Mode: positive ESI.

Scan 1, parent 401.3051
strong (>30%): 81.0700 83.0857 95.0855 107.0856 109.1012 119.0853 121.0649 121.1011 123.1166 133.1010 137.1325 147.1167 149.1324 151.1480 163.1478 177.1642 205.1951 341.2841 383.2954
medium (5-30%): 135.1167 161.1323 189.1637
Ion formula C26H41O3+; adduct and structure open. Confidence 1.00. Retention 8.2 min.
Annotated peaks: 81.0700 = C6H9+; 83.0857 = C6H11+; 95.0855 = C7H11+; 107.0856 = C8H11+; 109.1012 = C8H13+; 119.0853 = C9H11+; 121.0649 = C8H9O+; 137.1325 = C10H17+; 147.1167 = C11H15+; 149.1324 = C11H17+; 151.1480 = C11H19+; 161.1323 = C12H17+; 163.1478 = C12H19+; 177.1642 = C13H21+; 189.1637 = C14H21+; 205.1951 = C15H25+; 341.2841 = C24H37O+ (C2H4O2 lost); 383.2954 = C26H39O2+ (H2O lost)

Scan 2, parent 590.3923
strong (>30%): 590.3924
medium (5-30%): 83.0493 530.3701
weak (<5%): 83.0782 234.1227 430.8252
Not annotated. Retention 8.1 min.

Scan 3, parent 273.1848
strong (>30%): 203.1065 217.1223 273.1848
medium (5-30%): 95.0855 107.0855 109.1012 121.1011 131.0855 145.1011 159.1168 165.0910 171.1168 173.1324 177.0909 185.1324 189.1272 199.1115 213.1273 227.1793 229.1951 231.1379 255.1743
Ion formula C18H25O2+; adduct and structure open. Confidence 0.99. Retention 8.6 min.
Annotated peaks: 95.0855 = C7H11+; 107.0855 = C8H11+; 109.1012 = C8H13+; 131.0855 = C10H11+; 145.1011 = C11H13+; 159.1168 = C12H15+; 165.0910 = C10H13O2+; 171.1168 = C13H15+; 173.1324 = C13H17+; 177.0909 = C11H13O2+ (C7H12 lost); 185.1324 = C14H17+ (C4H8O2 lost); 189.1272 = C13H17O+ (C5H8O lost); 199.1115 = C14H15O+ (C4H10O lost); 203.1065 = C13H15O2+ (C5H10 lost); 213.1273 = C15H17O+ (C3H8O lost); 217.1223 = C14H17O2+ (C4H8 lost); 227.1793 = C17H23+ (CH2O2 lost); 229.1951 = C17H25+ (CO2 lost); 231.1379 = C15H19O2+ (C3H6 lost); 255.1743 = C18H23O+ (H2O lost); 273.1848 = C18H25O2+ (precursor)

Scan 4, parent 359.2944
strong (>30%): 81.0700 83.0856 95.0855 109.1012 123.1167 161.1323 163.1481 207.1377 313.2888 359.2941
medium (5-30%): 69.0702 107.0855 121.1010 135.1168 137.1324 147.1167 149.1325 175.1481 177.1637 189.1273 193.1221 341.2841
Ion formula C24H39O2+; adduct and structure open. Confidence 1.00. Retention 8.4 min.
Annotated peaks: 69.0702 = C5H9+; 81.0700 = C6H9+; 83.0856 = C6H11+; 95.0855 = C7H11+; 107.0855 = C8H11+; 109.1012 = C8H13+; 137.1324 = C10H17+; 147.1167 = C11H15+; 149.1325 = C11H17+; 161.1323 = C12H17+; 163.1481 = C12H19+; 175.1481 = C13H19+; 177.1637 = C13H21+; 189.1273 = C13H17O+; 193.1221 = C12H17O2+; 207.1377 = C13H19O2+; 313.2888 = C23H37+ (CH2O2 lost); 341.2841 = C24H37O+ (H2O lost); 359.2941 = C24H39O2+ (precursor)

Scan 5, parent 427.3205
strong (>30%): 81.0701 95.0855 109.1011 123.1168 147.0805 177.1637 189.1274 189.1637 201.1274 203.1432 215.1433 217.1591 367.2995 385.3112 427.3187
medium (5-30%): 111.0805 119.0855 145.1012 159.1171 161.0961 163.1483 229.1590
Ion formula C28H43O3+; adduct and structure open. Confidence 0.99. Retention 8.4 min.
Annotated peaks: 81.0701 = C6H9+; 95.0855 = C7H11+; 109.1011 = C8H13+; 111.0805 = C7H11O+; 119.0855 = C9H11+; 145.1012 = C11H13+; 147.0805 = C10H11O+; 159.1171 = C12H15+; 161.0961 = C11H13O+; 163.1483 = C12H19+; 177.1637 = C13H21+; 189.1274 = C13H17O+; 189.1637 = C14H21+; 201.1274 = C14H17O+; 203.1432 = C14H19O+; 215.1433 = C15H19O+; 217.1591 = C15H21O+; 229.1590 = C16H21O+; 367.2995 = C26H39O+ (C2H4O2 lost); 427.3187 = C28H43O3+ (precursor)

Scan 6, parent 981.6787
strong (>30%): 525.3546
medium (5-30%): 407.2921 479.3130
Unknown. Retention 8.1 min.

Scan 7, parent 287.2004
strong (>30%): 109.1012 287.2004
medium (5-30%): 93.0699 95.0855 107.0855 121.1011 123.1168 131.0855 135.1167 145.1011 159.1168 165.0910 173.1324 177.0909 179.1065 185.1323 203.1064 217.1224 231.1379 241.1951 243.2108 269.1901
Ion formula C19H27O2+; adduct and structure open. Confidence 1.00. Retention 8.6 min.
Annotated peaks: 93.0699 = C7H9+; 95.0855 = C7H11+; 107.0855 = C8H11+; 109.1012 = C8H13+; 131.0855 = C10H11+; 145.1011 = C11H13+; 159.1168 = C12H15+; 165.0910 = C10H13O2+; 173.1324 = C13H17+; 177.0909 = C11H13O2+; 179.1065 = C11H15O2+; 185.1323 = C14H17+; 203.1064 = C13H15O2+ (C6H12 lost); 217.1224 = C14H17O2+ (C5H10 lost); 231.1379 = C15H19O2+ (C4H8 lost); 241.1951 = C18H25+ (CH2O2 lost); 243.2108 = C18H27+ (CO2 lost); 269.1901 = C19H25O+ (H2O lost); 287.2004 = C19H27O2+ (precursor)

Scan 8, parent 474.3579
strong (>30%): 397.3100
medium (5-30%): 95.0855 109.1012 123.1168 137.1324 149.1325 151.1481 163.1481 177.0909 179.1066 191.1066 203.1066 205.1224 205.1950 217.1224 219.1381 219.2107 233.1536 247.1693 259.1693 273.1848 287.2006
Ion formula C29H48NO4+; adduct and structure open. Likely class: Prenol lipids. Confidence 1.00. Retention 8.6 min.
Annotated peaks: 95.0855 = C7H11+; 109.1012 = C8H13+; 137.1324 = C10H17+; 149.1325 = C11H17+; 151.1481 = C11H19+; 163.1481 = C12H19+; 177.0909 = C11H13O2+; 179.1066 = C11H15O2+; 191.1066 = C12H15O2+; 203.1066 = C13H15O2+; 205.1224 = C13H17O2+; 205.1950 = C15H25+; 217.1224 = C14H17O2+; 219.1381 = C14H19O2+; 219.2107 = C16H27+; 233.1536 = C15H21O2+; 247.1693 = C16H23O2+; 259.1693 = C17H23O2+; 273.1848 = C18H25O2+; 287.2006 = C19H27O2+; 397.3100 = C27H41O2+ (C2H7NO2 lost)

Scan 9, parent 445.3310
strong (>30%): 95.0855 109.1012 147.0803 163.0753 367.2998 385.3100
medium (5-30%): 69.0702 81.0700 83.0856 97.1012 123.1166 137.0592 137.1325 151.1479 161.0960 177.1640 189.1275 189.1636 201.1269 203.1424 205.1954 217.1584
Ion formula C28H45O4+; adduct and structure open. Confidence 1.00. Retention 8.5 min.
Annotated peaks: 69.0702 = C5H9+; 81.0700 = C6H9+; 83.0856 = C6H11+; 95.0855 = C7H11+; 97.1012 = C7H13+; 109.1012 = C8H13+; 137.0592 = C8H9O2+; 137.1325 = C10H17+; 147.0803 = C10H11O+; 151.1479 = C11H19+; 161.0960 = C11H13O+; 163.0753 = C10H11O2+; 177.1640 = C13H21+; 189.1275 = C13H17O+; 189.1636 = C14H21+; 201.1269 = C14H17O+; 203.1424 = C14H19O+; 205.1954 = C15H25+; 217.1584 = C15H21O+; 367.2998 = C26H39O+ (C2H6O3 lost); 385.3100 = C26H41O2+ (C2H4O2 lost)

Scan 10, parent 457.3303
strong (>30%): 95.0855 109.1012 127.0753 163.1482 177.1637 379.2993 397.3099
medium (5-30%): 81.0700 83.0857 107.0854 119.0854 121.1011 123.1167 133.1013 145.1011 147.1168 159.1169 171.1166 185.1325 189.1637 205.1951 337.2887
Ion formula C29H45O4+; adduct and structure open. Likely class: Prenol lipids. Confidence 0.98. Retention 8.1 min.
Annotated peaks: 81.0700 = C6H9+; 83.0857 = C6H11+; 95.0855 = C7H11+; 107.0854 = C8H11+; 109.1012 = C8H13+; 119.0854 = C9H11+; 127.0753 = C7H11O2+; 145.1011 = C11H13+; 147.1168 = C11H15+; 159.1169 = C12H15+; 163.1482 = C12H19+; 171.1166 = C13H15+; 177.1637 = C13H21+; 185.1325 = C14H17+; 189.1637 = C14H21+; 205.1951 = C15H25+; 337.2887 = C25H37+; 379.2993 = C27H39O+ (C2H6O3 lost); 397.3099 = C27H41O2+ (C2H4O2 lost)

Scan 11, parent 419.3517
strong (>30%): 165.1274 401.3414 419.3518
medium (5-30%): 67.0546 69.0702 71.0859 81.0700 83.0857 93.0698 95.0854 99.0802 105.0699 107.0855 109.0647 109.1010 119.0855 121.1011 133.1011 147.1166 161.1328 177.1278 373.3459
Ion formula C27H47O3+; adduct and structure open. Confidence 0.99. Retention 8.5 min.
Annotated peaks: 67.0546 = C5H7+; 69.0702 = C5H9+; 71.0859 = C5H11+; 81.0700 = C6H9+; 83.0857 = C6H11+; 93.0698 = C7H9+; 95.0854 = C7H11+; 99.0802 = C6H11O+; 105.0699 = C8H9+; 107.0855 = C8H11+; 109.0647 = C7H9O+; 109.1010 = C8H13+; 119.0855 = C9H11+; 147.1166 = C11H15+; 161.1328 = C12H17+; 165.1274 = C11H17O+; 177.1278 = C12H17O+; 373.3459 = C26H45O+ (CH2O2 lost); 401.3414 = C27H45O2+ (H2O lost); 419.3518 = C27H47O3+ (precursor)

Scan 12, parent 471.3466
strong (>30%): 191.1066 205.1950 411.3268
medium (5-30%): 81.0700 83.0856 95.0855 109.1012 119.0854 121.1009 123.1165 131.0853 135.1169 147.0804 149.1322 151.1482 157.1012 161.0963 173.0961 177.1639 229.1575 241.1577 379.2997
Ion formula C30H47O4+; adduct and structure open. Confidence 1.00. Retention 8.1 min.
Annotated peaks: 81.0700 = C6H9+; 83.0856 = C6H11+; 95.0855 = C7H11+; 109.1012 = C8H13+; 119.0854 = C9H11+; 131.0853 = C10H11+; 147.0804 = C10H11O+; 149.1322 = C11H17+; 151.1482 = C11H19+; 157.1012 = C12H13+; 161.0963 = C11H13O+; 173.0961 = C12H13O+; 177.1639 = C13H21+; 191.1066 = C12H15O2+; 205.1950 = C15H25+; 241.1577 = C17H21O+; 379.2997 = C27H39O+ (C3H8O3 lost); 411.3268 = C28H43O2+ (C2H4O2 lost)

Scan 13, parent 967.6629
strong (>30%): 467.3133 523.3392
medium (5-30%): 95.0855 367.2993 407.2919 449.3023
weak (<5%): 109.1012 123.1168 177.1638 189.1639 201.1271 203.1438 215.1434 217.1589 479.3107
Unassigned. Retention 8.5 min.

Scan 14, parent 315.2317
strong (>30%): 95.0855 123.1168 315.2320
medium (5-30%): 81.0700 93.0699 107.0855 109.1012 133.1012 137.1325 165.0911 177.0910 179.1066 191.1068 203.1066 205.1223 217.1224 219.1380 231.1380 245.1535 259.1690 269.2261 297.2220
Ion formula C21H31O2+; adduct and structure open. Confidence 1.00. Retention 8.6 min.
Annotated peaks: 81.0700 = C6H9+; 93.0699 = C7H9+; 95.0855 = C7H11+; 107.0855 = C8H11+; 109.1012 = C8H13+; 137.1325 = C10H17+; 165.0911 = C10H13O2+; 177.0910 = C11H13O2+; 179.1066 = C11H15O2+; 191.1068 = C12H15O2+; 203.1066 = C13H15O2+; 205.1223 = C13H17O2+; 217.1224 = C14H17O2+ (C7H14 lost); 219.1380 = C14H19O2+ (C7H12 lost); 231.1380 = C15H19O2+ (C6H12 lost); 245.1535 = C16H21O2+ (C5H10 lost); 259.1690 = C17H23O2+ (C4H8 lost); 269.2261 = C20H29+ (CH2O2 lost); 297.2220 = C21H29O+ (H2O lost); 315.2320 = C21H31O2+ (precursor)

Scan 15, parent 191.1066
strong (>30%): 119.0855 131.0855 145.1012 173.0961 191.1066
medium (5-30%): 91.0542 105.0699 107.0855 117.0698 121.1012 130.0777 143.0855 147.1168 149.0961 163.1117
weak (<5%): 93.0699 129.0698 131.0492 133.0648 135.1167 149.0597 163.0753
Ion formula C12H15O2+; adduct and structure open. Confidence 1.00. Retention 8.6 min.
Annotated peaks: 91.0542 = C7H7+; 93.0699 = C7H9+ (C5H6O2 lost); 105.0699 = C8H9+ (C4H6O2 lost); 107.0855 = C8H11+ (C4H4O2 lost); 117.0698 = C9H9+ (C3H6O2 lost); 119.0855 = C9H11+ (C3H4O2 lost); 129.0698 = C10H9+ (C2H6O2 lost); 131.0492 = C9H7O+ (C3H8O lost); 131.0855 = C10H11+ (C2H4O2 lost); 133.0648 = C9H9O+ (C3H6O lost); 143.0855 = C11H11+ (CH4O2 lost); 145.1012 = C11H13+ (CH2O2 lost); 147.1168 = C11H15+ (CO2 lost); 149.0597 = C9H9O2+ (C3H6 lost); 149.0961 = C10H13O+ (C2H2O lost); 163.0753 = C10H11O2+ (C2H4 lost); 163.1117 = C11H15O+ (CO lost); 173.0961 = C12H13O+ (H2O lost); 191.1066 = C12H15O2+ (precursor)

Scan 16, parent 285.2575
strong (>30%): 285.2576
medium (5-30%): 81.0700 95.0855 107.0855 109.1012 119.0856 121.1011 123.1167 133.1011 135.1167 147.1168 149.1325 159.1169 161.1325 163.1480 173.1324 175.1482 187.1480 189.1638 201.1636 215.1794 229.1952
Ion formula C21H33+; adduct and structure open. Confidence 1.00. Retention 8.1 min.
Annotated peaks: 81.0700 = C6H9+; 95.0855 = C7H11+; 107.0855 = C8H11+; 109.1012 = C8H13+; 119.0856 = C9H11+; 147.1168 = C11H15+; 149.1325 = C11H17+; 159.1169 = C12H15+; 161.1325 = C12H17+; 163.1480 = C12H19+; 173.1324 = C13H17+; 175.1482 = C13H19+; 187.1480 = C14H19+ (C7H14 lost); 189.1638 = C14H21+ (C7H12 lost); 201.1636 = C15H21+ (C6H12 lost); 215.1794 = C16H23+ (C5H10 lost); 229.1952 = C17H25+ (C4H8 lost); 285.2576 = C21H33+ (precursor)

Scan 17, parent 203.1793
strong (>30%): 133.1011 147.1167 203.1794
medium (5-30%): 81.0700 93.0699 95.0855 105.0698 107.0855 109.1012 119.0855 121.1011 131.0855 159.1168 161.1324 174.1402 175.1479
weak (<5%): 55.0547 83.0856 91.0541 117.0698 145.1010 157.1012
Ion formula C15H23+; adduct and structure open. Confidence 1.00. Retention 8.3 min.
Annotated peaks: 55.0547 = C4H7+; 81.0700 = C6H9+; 83.0856 = C6H11+; 91.0541 = C7H7+; 93.0699 = C7H9+; 95.0855 = C7H11+; 105.0698 = C8H9+ (C7H14 lost); 107.0855 = C8H11+ (C7H12 lost); 109.1012 = C8H13+ (C7H10 lost); 117.0698 = C9H9+ (C6H14 lost); 119.0855 = C9H11+ (C6H12 lost); 131.0855 = C10H11+ (C5H12 lost); 145.1010 = C11H13+ (C4H10 lost); 147.1167 = C11H15+ (C4H8 lost); 159.1168 = C12H15+ (C3H8 lost); 161.1324 = C12H17+ (C3H6 lost); 174.1402 = C13H18+•; 175.1479 = C13H19+ (C2H4 lost); 203.1794 = C15H23+ (precursor)

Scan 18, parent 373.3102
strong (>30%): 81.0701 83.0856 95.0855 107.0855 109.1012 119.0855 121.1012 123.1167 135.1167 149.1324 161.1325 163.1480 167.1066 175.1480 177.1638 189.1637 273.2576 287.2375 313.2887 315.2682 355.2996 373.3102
Ion formula C25H41O2+; adduct and structure open. Confidence 0.99. Retention 8.4 min.
Annotated peaks: 81.0701 = C6H9+; 83.0856 = C6H11+; 95.0855 = C7H11+; 107.0855 = C8H11+; 109.1012 = C8H13+; 119.0855 = C9H11+; 149.1324 = C11H17+; 161.1325 = C12H17+; 163.1480 = C12H19+; 167.1066 = C10H15O2+; 175.1480 = C13H19+; 177.1638 = C13H21+; 189.1637 = C14H21+; 273.2576 = C20H33+; 287.2375 = C20H31O+ (C5H10O lost); 313.2887 = C23H37+ (C2H4O2 lost); 315.2682 = C22H35O+ (C3H6O lost); 355.2996 = C25H39O+ (H2O lost); 373.3102 = C25H41O2+ (precursor)

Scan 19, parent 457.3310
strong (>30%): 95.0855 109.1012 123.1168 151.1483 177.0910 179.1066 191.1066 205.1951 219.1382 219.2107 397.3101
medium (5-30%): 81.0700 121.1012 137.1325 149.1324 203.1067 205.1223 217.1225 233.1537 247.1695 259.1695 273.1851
Ion formula C29H45O4+; adduct and structure open. Confidence 0.99. Retention 8.6 min.
Annotated peaks: 81.0700 = C6H9+; 95.0855 = C7H11+; 109.1012 = C8H13+; 137.1325 = C10H17+; 149.1324 = C11H17+; 151.1483 = C11H19+; 177.0910 = C11H13O2+; 179.1066 = C11H15O2+; 191.1066 = C12H15O2+; 203.1067 = C13H15O2+; 205.1223 = C13H17O2+; 205.1951 = C15H25+; 217.1225 = C14H17O2+; 219.1382 = C14H19O2+; 219.2107 = C16H27+; 233.1537 = C15H21O2+; 247.1695 = C16H23O2+; 259.1695 = C17H23O2+; 273.1851 = C18H25O2+; 397.3101 = C27H41O2+ (C2H4O2 lost)

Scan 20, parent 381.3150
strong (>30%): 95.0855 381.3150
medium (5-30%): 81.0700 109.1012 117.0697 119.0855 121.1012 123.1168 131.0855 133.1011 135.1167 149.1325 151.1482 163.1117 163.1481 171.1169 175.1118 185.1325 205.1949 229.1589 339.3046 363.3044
Ion formula C27H41O+; adduct and structure open. Confidence 1.00. Retention 8.3 min.
Annotated peaks: 81.0700 = C6H9+; 95.0855 = C7H11+; 109.1012 = C8H13+; 117.0697 = C9H9+; 119.0855 = C9H11+; 131.0855 = C10H11+; 149.1325 = C11H17+; 151.1482 = C11H19+; 163.1117 = C11H15O+; 163.1481 = C12H19+; 171.1169 = C13H15+; 175.1118 = C12H15O+; 185.1325 = C14H17+; 205.1949 = C15H25+; 229.1589 = C16H21O+; 339.3046 = C25H39+ (C2H2O lost); 363.3044 = C27H39+ (H2O lost); 381.3150 = C27H41O+ (precursor)

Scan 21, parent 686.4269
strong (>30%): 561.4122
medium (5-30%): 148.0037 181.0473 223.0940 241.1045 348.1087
Unknown. Retention 8.2 min.

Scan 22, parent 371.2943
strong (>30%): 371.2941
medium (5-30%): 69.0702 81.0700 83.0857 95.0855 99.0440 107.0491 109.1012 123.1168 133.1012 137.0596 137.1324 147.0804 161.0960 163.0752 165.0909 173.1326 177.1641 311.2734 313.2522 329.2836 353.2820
Ion formula C25H39O2+; adduct and structure open. Confidence 1.00. Retention 8.2 min.
Annotated peaks: 69.0702 = C5H9+; 81.0700 = C6H9+; 83.0857 = C6H11+; 95.0855 = C7H11+; 99.0440 = C5H7O2+; 107.0491 = C7H7O+; 109.1012 = C8H13+; 137.0596 = C8H9O2+; 137.1324 = C10H17+; 147.0804 = C10H11O+; 161.0960 = C11H13O+; 163.0752 = C10H11O2+; 165.0909 = C10H13O2+; 173.1326 = C13H17+; 177.1641 = C13H21+; 311.2734 = C23H35+ (C2H4O2 lost); 313.2522 = C22H33O+ (C3H6O lost); 329.2836 = C23H37O+ (C2H2O lost); 371.2941 = C25H39O2+ (precursor)

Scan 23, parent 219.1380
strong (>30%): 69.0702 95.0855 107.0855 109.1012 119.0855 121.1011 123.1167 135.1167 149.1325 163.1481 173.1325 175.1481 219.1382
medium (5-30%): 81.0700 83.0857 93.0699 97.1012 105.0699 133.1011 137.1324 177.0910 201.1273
Ion formula C14H19O2+; adduct and structure open. Confidence 1.00. Co-elutes with scan 19, which gives this ion as a fragment: possibly formed in the source. Retention 8.6 min.
Annotated peaks: 69.0702 = C5H9+; 81.0700 = C6H9+; 83.0857 = C6H11+; 93.0699 = C7H9+; 95.0855 = C7H11+; 97.1012 = C7H13+; 105.0699 = C8H9+; 107.0855 = C8H11+; 109.1012 = C8H13+; 119.0855 = C9H11+; 137.1324 = C10H17+ (C4H2O2 lost); 149.1325 = C11H17+ (C3H2O2 lost); 163.1481 = C12H19+ (C2O2 lost); 173.1325 = C13H17+ (CH2O2 lost); 175.1481 = C13H19+ (CO2 lost); 177.0910 = C11H13O2+ (C3H6 lost); 201.1273 = C14H17O+ (H2O lost); 219.1382 = C14H19O2+ (precursor)

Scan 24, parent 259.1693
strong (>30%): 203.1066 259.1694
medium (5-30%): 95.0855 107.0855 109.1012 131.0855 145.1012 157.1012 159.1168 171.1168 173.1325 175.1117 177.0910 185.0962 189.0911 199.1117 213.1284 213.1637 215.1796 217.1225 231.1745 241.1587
Ion formula C17H23O2+; adduct and structure open. Confidence 1.00. May be an in-source fragment of scan 19. Retention 8.6 min.
Annotated peaks: 95.0855 = C7H11+; 107.0855 = C8H11+; 109.1012 = C8H13+; 131.0855 = C10H11+; 145.1012 = C11H13+; 157.1012 = C12H13+; 159.1168 = C12H15+; 171.1168 = C13H15+ (C4H8O2 lost); 173.1325 = C13H17+ (C4H6O2 lost); 175.1117 = C12H15O+ (C5H8O lost); 177.0910 = C11H13O2+ (C6H10 lost); 185.0962 = C13H13O+ (C4H10O lost); 189.0911 = C12H13O2+ (C5H10 lost); 199.1117 = C14H15O+ (C3H8O lost); 203.1066 = C13H15O2+ (C4H8 lost); 213.1637 = C16H21+ (CH2O2 lost); 215.1796 = C16H23+ (CO2 lost); 217.1225 = C14H17O2+ (C3H6 lost); 231.1745 = C16H23O+ (CO lost); 241.1587 = C17H21O+ (H2O lost); 259.1694 = C17H23O2+ (precursor)

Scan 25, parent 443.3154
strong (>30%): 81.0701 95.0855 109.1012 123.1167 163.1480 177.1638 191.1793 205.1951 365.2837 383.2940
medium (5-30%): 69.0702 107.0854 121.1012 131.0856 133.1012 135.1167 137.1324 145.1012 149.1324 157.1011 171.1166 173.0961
Ion formula C28H43O4+; adduct and structure open. Confidence 1.00. Retention 8.0 min.
Annotated peaks: 69.0702 = C5H9+; 81.0701 = C6H9+; 95.0855 = C7H11+; 107.0854 = C8H11+; 109.1012 = C8H13+; 131.0856 = C10H11+; 137.1324 = C10H17+; 145.1012 = C11H13+; 149.1324 = C11H17+; 157.1011 = C12H13+; 163.1480 = C12H19+; 171.1166 = C13H15+; 173.0961 = C12H13O+; 177.1638 = C13H21+; 191.1793 = C14H23+; 205.1951 = C15H25+; 365.2837 = C26H37O+ (C2H6O3 lost); 383.2940 = C26H39O2+ (C2H4O2 lost)

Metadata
Source given for the study: environmental samples
Acquired on: Q Exactive
Run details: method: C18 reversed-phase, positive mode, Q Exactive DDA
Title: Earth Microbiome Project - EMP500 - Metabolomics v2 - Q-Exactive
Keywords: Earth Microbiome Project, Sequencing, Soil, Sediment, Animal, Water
